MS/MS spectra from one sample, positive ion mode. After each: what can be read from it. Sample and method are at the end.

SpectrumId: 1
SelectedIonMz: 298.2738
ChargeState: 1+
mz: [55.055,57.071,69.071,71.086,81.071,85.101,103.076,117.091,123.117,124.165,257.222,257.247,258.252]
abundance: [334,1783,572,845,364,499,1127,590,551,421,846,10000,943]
annotation: [null,"C4H9+","C5H9+","C5H11+",null,"C6H13+","C5H11O2+","C6H13O2+","C9H15+",null,null,"C16H33O2+ (loss of C2H3N)",null]
Result: The ion is C18H36NO2+. RT = 529 s

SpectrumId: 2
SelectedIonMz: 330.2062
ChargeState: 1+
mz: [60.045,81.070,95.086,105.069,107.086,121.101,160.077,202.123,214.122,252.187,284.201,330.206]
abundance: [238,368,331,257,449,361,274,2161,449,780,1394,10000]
annotation: ["C2H6NO+","C6H9+","C7H11+","C8H9+","C8H11+","C9H13+","C10H10NO+","C13H16NO+","C14H16NO+","C19H24+•","C19H26NO+ (loss of CH2O2)","precursor"]
Result: Likely formula C20H27NO3 ([M+H]+, ion C20H28NO3+). RT = 355 s.
Chance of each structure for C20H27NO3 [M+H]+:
0.30 CC(C)c1ccc2c(c1)NC(=O)CC1C(C)(C(=O)O)CCCC21C
0.14 CC(C)c1ccc2c(c1)C(=NO)CC1C(C)(C(=O)O)CCCC21C
0.07 CC1(C(=O)O)CCCC2(C)C1CCC1(C)C3=C(CCC12)C(=O)N=C3 (in silico)
0.49 none of these

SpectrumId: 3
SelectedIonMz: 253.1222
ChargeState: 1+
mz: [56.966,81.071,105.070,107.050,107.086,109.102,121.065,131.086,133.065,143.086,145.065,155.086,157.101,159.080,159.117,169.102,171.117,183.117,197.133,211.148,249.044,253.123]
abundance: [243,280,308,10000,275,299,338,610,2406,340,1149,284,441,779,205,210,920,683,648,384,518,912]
annotation: [null,null,null,"C7H7O+",null,null,null,"C10H11+","C9H9O+",null,"C10H9O+",null,"C12H13+ (loss of C5H4O2)","C11H11O+ (loss of C6H6O)",null,null,"C13H15+ (loss of C4H2O2)","C14H15+ (loss of C3H2O2)","C15H17+ (loss of C2O2)",null,null,"precursor"]
Result: The ion is C17H17O2+. RT = 255 s.
Chance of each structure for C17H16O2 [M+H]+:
0.05 2,2'-spirobi[1,3-dihydroindene]-5,5'-diol, Oc1ccc2c(c1)CC1(C2)Cc2ccc(O)cc2C1
0.04 1,5-bis(4-hydroxyphenyl)-1,4-pentadiene, Oc1ccc(C=CCC=Cc2ccc(O)cc2)cc1
0.03 Oc1ccc(CC2CC=Cc3cc(O)ccc32)cc1
0.88 none of these

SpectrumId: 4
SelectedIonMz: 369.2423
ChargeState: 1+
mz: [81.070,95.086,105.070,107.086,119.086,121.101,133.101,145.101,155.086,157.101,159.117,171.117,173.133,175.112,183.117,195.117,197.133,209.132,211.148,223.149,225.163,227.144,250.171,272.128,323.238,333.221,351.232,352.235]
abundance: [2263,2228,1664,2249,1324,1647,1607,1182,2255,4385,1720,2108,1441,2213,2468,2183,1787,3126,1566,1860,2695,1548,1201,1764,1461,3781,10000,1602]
annotation: [null,"C7H11+","C8H9+","C8H11+","C9H11+","C9H13+","C10H13+","C11H13+","C12H11+","C12H13+","C12H15+","C13H15+","C13H17+",null,"C14H15+","C15H15+","C15H17+","C16H17+","C16H19+","C17H19+","C17H21+","C16H19O+",null,null,"C23H31O+ (loss of CH2O2)","C24H29O+ (loss of 2 H2O)","C24H31O2+ (loss of H2O)",null]
Result: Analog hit: 3-alpha-7-beta-12-keto | CC(CCC(=O)O)C1CCC2C3C(O)CC4CC(O)CCC4(C)C3CC(=O)C12C | [M+H-2H2O]+ | delta -2.0157 | -H2. 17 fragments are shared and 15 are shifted. Ion formula C24H33O3+. The link is tentative. RT = 231 s

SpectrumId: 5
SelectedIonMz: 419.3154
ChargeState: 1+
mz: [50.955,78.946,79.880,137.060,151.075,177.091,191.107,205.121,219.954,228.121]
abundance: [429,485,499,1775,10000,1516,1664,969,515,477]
annotation: [null,null,null,"C8H9O2+","C9H11O2+","C11H13O2+","C12H15O2+",null,null,null]
Result: The ion is C26H43O4+. RT = 498 s

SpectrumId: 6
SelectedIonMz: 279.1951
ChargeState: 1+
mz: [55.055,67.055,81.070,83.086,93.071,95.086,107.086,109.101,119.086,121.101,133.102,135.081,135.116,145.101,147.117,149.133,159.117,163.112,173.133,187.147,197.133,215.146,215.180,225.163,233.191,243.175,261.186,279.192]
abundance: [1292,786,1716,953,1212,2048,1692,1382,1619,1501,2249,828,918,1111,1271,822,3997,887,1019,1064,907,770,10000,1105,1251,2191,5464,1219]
annotation: [null,"C5H7+","C6H9+","C6H11+","C7H9+","C7H11+","C8H11+","C8H13+","C9H11+","C9H13+","C10H13+",null,"C10H15+","C11H13+","C11H15+","C11H17+","C12H15+","C11H15O+","C13H17+",null,null,null,"C16H23+ (loss of CH2O2 + H2O)","C17H21+ (loss of 3 H2O)","C16H25O+ (loss of CH2O2)","C17H23O+ (loss of 2 H2O)","C17H25O2+ (loss of H2O)",null]
Result: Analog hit: 12,15-dihydroxy-7-methyl-8-oxabicyclo[11.3.0]hexadeca-2,10-dien-9-one | CC1CCCC=CC2CC(O)CC2C(O)C=CC(=O)O1 | [M+H-H2O]+ | delta +16.0313 | +CH4. (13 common, 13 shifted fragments) Ion formula C17H27O3+. Treat the relationship as a lead only. RT = 233 s

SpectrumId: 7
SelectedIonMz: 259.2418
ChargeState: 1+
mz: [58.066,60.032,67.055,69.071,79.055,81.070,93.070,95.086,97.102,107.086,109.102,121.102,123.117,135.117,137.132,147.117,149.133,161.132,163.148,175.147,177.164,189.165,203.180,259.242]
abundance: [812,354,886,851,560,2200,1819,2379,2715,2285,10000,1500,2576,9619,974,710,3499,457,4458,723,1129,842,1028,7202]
annotation: [null,null,"C5H7+","C5H9+","C6H7+","C6H9+","C7H9+","C7H11+","C7H13+","C8H11+","C8H13+","C9H13+","C9H15+","C10H15+","C10H17+","C11H15+","C11H17+","C12H17+ (loss of C7H14)","C12H19+ (loss of C7H12)","C13H19+ (loss of C6H12)","C13H21+ (loss of C6H10)","C14H21+ (loss of C5H10)","C15H23+ (loss of C4H8)","precursor"]
Result: The ion is C19H31+. RT = 470 s

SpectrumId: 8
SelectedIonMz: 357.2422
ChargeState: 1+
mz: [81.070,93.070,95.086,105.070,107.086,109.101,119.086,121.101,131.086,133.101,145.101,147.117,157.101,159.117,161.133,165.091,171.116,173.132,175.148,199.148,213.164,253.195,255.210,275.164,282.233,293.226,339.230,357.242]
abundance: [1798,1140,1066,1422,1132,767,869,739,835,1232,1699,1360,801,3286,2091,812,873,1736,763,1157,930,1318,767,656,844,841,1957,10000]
annotation: ["C6H9+","C7H9+","C7H11+","C8H9+","C8H11+","C8H13+","C9H11+","C9H13+","C10H11+","C10H13+","C11H13+","C11H15+","C12H13+","C12H15+","C12H17+","C10H13O2+","C13H15+","C13H17+","C13H19+","C15H19+","C16H21+","C19H25+",null,"C17H23O3+ (loss of C6H10)",null,"C22H29+ (loss of CH2O2 + H2O)",null,"precursor"]
Result: The ion is C23H33O3+. RT = 219 s

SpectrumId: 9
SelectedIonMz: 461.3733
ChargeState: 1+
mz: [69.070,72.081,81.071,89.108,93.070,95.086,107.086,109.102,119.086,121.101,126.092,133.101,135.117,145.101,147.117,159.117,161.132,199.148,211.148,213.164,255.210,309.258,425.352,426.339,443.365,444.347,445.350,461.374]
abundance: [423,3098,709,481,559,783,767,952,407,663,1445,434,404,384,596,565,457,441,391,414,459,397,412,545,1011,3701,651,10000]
annotation: ["C5H9+","C4H10N+","C6H9+","C4H13N2+","C7H9+","C7H11+","C8H11+","C8H13+","C9H11+","C9H13+","C7H12NO+","C10H13+","C10H15+","C11H13+","C11H15+","C12H15+","C12H17+","C15H19+","C16H19+","C16H21+","C19H27+",null,"C28H45N2O+ (loss of 2 H2O)","C28H44NO2+ (loss of H2O + NH3)","C28H47N2O2+ (loss of H2O)","C28H46NO3+ (loss of NH3)",null,"precursor"]
Result: Likely formula C28H48N2O3 ([M+H]+, ion C28H49N2O3+). RT = 245 s.
Chance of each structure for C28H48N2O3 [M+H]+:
0.13 CC(=CCC(=O)NCCCCN)C1CCC2C3C(O)CC4CC(O)CCC4(C)C3CCC12C (in silico)
0.87 none of these

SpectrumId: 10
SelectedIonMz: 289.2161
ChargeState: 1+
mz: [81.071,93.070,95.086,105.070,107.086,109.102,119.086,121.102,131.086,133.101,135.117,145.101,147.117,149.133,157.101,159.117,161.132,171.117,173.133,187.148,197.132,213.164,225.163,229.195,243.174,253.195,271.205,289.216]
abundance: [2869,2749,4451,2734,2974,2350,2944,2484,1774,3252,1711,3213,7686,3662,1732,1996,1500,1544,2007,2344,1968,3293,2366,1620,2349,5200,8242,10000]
annotation: ["C6H9+","C7H9+","C7H11+","C8H9+","C8H11+","C8H13+","C9H11+","C9H13+","C10H11+","C10H13+","C10H15+","C11H13+","C11H15+","C11H17+","C12H13+","C12H15+","C12H17+","C13H15+","C13H17+","C14H19+",null,"C16H21+ (loss of C3H8O2)",null,null,null,"C19H25+ (loss of 2 H2O)","C19H27O+ (loss of H2O)","precursor"]
Result: Tentative: Dehydroepiandrosterone (C19H28O2, [M+H]+), CC12CCC3C(CC=C4CC(O)CCC43C)C1CCC2=O, or a close isomer. Ambiguous: androstanedione (CC12CCC3C(CCC4CC(=O)CCC43C)C1CCC2=O) fits too. Class: Lipids and lipid-like molecules / Steroids and steroid derivatives. RT = 216 s

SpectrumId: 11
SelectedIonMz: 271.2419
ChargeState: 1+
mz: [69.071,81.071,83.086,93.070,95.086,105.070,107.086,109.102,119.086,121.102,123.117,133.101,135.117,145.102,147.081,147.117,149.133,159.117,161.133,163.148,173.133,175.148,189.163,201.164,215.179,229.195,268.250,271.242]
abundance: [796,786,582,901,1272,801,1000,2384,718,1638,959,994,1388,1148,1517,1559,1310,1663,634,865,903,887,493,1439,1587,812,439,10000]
annotation: ["C5H9+","C6H9+","C6H11+","C7H9+","C7H11+","C8H9+","C8H11+","C8H13+","C9H11+","C9H13+","C9H15+","C10H13+","C10H15+","C11H13+",null,"C11H15+","C11H17+","C12H15+","C12H17+","C12H19+","C13H17+ (loss of C7H14)","C13H19+ (loss of C7H12)","C14H21+ (loss of C6H10)","C15H21+ (loss of C5H10)","C16H23+ (loss of C4H8)","C17H25+ (loss of C3H6)",null,"precursor"]
Result: The ion is C20H31+. RT = 385 s

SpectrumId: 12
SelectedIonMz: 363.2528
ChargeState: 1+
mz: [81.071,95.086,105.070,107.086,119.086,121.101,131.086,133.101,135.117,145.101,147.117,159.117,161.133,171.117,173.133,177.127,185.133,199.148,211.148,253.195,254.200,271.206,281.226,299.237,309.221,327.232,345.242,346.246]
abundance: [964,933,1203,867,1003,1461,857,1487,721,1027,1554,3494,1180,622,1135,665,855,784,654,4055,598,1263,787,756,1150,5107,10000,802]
annotation: ["C6H9+","C7H11+","C8H9+","C8H11+","C9H11+","C9H13+","C10H11+","C10H13+","C10H15+","C11H13+","C11H15+","C12H15+","C12H17+","C13H15+","C13H17+","C12H17O+","C14H17+","C15H19+",null,null,null,null,null,null,null,"C22H31O2+ (loss of 2 H2O)","C22H33O3+ (loss of H2O)",null]
Result: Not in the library, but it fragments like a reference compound (COC(=O)CCC(C)C1CCC2C3CC(=O)C4CC(O)CCC4(C)C3CCC12C) offset by -42.0470 = -C3H6. (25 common, 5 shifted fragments) Likely C22H34O4, observed as [M+H]+. The link is tentative. RT = 274 s

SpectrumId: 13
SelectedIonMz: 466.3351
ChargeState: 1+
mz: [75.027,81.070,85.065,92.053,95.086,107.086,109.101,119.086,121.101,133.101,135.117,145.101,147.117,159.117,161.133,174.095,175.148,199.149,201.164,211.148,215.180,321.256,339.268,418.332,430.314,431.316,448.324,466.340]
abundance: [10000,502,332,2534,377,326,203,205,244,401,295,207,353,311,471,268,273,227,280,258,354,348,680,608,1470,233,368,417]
annotation: ["C3H7S+","C6H9+",null,"C3H10NS+",null,null,null,null,null,"C10H13+",null,null,null,null,"C12H17+",null,null,null,null,null,null,null,"C24H35O+","C26H44NO3+ (loss of CH4S)","C27H44NOS+ (loss of 2 H2O)",null,null,"precursor"]
Result: Likely formula C27H47NO3S ([M+H]+, ion C27H48NO3S+). Class: Steroids and steroid derivatives. RT = 319 s.
Chance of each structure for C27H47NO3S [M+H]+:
0.16 CSCCNC(=O)CCC(C)C1CCC2C3CCC4CC(O)CCC4(C)C3CC(O)C12C
0.11 CSCCNC(=O)CCC(C)C1CCC2C3C(O)CC4CC(O)CCC4(C)C3CCC12C
0.03 CSCCNC(=O)CCC(C)C1CCC2C3CC(O)C4CC(O)CCC4(C)C3CCC12C (in silico)
0.70 none of these

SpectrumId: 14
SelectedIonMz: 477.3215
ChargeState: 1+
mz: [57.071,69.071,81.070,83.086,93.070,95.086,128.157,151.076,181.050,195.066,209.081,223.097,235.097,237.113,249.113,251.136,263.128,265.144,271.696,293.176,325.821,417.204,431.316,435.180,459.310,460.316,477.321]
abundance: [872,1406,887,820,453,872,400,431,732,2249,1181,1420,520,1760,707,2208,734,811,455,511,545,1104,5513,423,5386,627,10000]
annotation: ["C4H9+","C5H9+","C6H9+","C6H11+","C7H9+","C7H11+",null,"C9H11O2+","C9H9O4+","C10H11O4+","C11H13O4+","C12H15O4+","C13H15O4+","C13H17O4+","C14H17O4+",null,"C15H19O4+","C15H21O4+",null,"C17H25O4+",null,null,"C27H43O4+ (loss of CH2O2)",null,"C28H43O5+ (loss of H2O)",null,"precursor"]
Result: The ion is C28H45O6+. RT = 349 s

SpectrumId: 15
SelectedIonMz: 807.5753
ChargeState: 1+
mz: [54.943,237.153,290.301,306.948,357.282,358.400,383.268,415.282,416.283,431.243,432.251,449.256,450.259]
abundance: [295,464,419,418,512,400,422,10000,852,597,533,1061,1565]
annotation: [null,null,null,null,null,null,null,"C24H40NaO4+",null,"C25H35O6+",null,null,"C23H39NaO7+•"]
Result: The ion is C48H80NaO8+. Class: Steroids and steroid derivatives. RT = 309 s

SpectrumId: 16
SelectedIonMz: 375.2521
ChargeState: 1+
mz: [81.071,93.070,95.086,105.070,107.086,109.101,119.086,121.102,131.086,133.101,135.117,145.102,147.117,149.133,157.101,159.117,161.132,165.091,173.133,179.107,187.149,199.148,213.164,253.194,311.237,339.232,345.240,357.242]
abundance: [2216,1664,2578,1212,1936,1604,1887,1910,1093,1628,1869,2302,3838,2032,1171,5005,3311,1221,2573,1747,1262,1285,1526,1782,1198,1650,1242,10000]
annotation: ["C6H9+","C7H9+","C7H11+","C8H9+","C8H11+","C8H13+","C9H11+","C9H13+","C10H11+","C10H13+","C10H15+","C11H13+","C11H15+","C11H17+","C12H13+","C12H15+","C12H17+","C10H13O2+","C13H17+","C11H15O2+","C14H19+","C15H19+","C16H21+",null,null,"C23H31O2+ (loss of 2 H2O)",null,"C23H33O3+ (loss of H2O)"]
Result: Level 3: related to the [M+H-2H2O]+ ion of Muricholic acid, CC(CCC(=O)O)C1CCC2C3C(O)C(O)C4CC(O)CCC4(C)C3CCC12C, with +O -CH2 (+1.9793 Da). 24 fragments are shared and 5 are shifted. Ion formula C23H35O4+. The formula is firmer than the structure. RT = 220 s

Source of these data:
Organism or sample type: Rattus norvegicus
Acquired on: Q Exactive
Latitude and longitude as deposited: 42.06 N, 87.67 W
Strain: Sprague Dawley
Method: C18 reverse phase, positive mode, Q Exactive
Material: feces
Time: time point 2
Extract: methanol-water methanol-water (1:1)
Treatment: prebiotic diet (GOS and polydextrose)
Dataset: ONR Primary - Stool and Plasma
Repository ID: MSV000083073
